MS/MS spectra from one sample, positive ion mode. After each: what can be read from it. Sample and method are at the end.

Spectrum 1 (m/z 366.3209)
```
85.102 5 <C6H13+>
89.060 20
90.063 4
95.081 3
97.100 5 <C7H13+>
133.085 19
134.086 3
135.096 4
151.095 5
155.177 6
156.181 5
175.128 4
177.111 13
178.116 4
184.192 4
185.238 3
195.125 16
209.144 4
233.929 4
243.229 4
254.094 4
303.377 4
305.271 4 <C17H37O4+ (C2H7NO lost)>
348.076 5
348.955 3
349.296 100 <C19H41O5+ (NH3 lost)>
350.297 23
352.100 4
```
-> C19H44NO5+; most likely C19H40O5 as [M+NH4]+. No structure assigned. Class: Organooxygen compounds. (p = 0.90). Retention 6.5 min.
Candidates for C19H40O5 [M+NH4]+, with the chance of each: 16% 2-[2-[2-(2-undecoxyethoxy)ethoxy]ethoxy]ethanol, CCCCCCCCCCCOCCOCCOCCOCCO | 6% 2-[2-[2-[2-(9-methyldecoxy)ethoxy]ethoxy]ethoxy]ethanol, CC(C)CCCCCCCCOCCOCCOCCOCCO | 4% 2-[2-[2-[2-(8-methyldecoxy)ethoxy]ethoxy]ethoxy]ethanol, CCC(C)CCCCCCCOCCOCCOCCOCCO | 74% something else

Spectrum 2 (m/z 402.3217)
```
85.027 30
137.088 29
144.103 31 <C7H14NO2+>
145.048 32 <C6H9O4+>
161.097 25 <C11H13O+>
172.912 11
211.167 6 <C13H23O2+>
224.215 20
234.940 13
280.889 18
289.107 23
306.878 20
309.257 26
331.131 26
355.173 25
392.219 27
400.148 13
400.307 13
402.321 100 <C22H44NO5+ (precursor)>
```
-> CAR 15:0;O, C22H43NO5, [M+H]+; acylcarnitine by its class-specific fragments. Retention 5.3 min.

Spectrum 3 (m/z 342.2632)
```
83.053 5
85.030 15 <C4H5O2+>
86.031 6
87.042 5
97.110 6
105.072 8
125.090 5
133.098 5
144.102 9 <C7H14NO2+>
156.110 5
157.065 6 <C11H9O+>
163.075 6 <C10H11O2+>
164.146 6
175.154 6
181.160 20 <C12H21O+>
199.147 7
199.170 18 <C12H23O2+>
199.198 6
213.142 5
246.874 4
259.077 5
283.192 28 <C16H27O4+ (C3H9N lost)>
284.190 6
300.902 5
304.913 4
324.959 4
327.195 6
342.264 100 <C19H36NO4+ (precursor)>
```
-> Level 3: CAR 12:1 | C19H35NO4 | [M+H]+. Retention 4.9 min.

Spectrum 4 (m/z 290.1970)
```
84.959 13
85.029 32 <C4H5O2+>
110.071 14
111.116 11 <C8H15+>
123.042 53 <C7H7O2+>
139.036 51
140.044 18
144.103 14 <C7H14NO2+>
145.048 33
146.054 15
156.888 11
165.051 17
167.194 11
183.071 15
204.135 21
207.068 9
208.088 10
213.064 14
213.116 14
231.277 16
243.047 15
253.891 12
256.129 13
257.129 15
268.312 5
280.193 17
283.032 8
290.193 100 <C14H28NO5+ (precursor)>
```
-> Fragments are those of a acylcarnitine. Mass fits CAR 7:0;O, C14H27NO5, as [M+H]+. Retention 2.2 min.

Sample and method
Organism or sample type: Homo sapiens
Instrument: maXis
Sample: material: skin swab, Armpit; clinical group: healthy; treatment: personal products resumed; time: week 9; method: C18 positive ESI, maXis Q-TOF
Dataset: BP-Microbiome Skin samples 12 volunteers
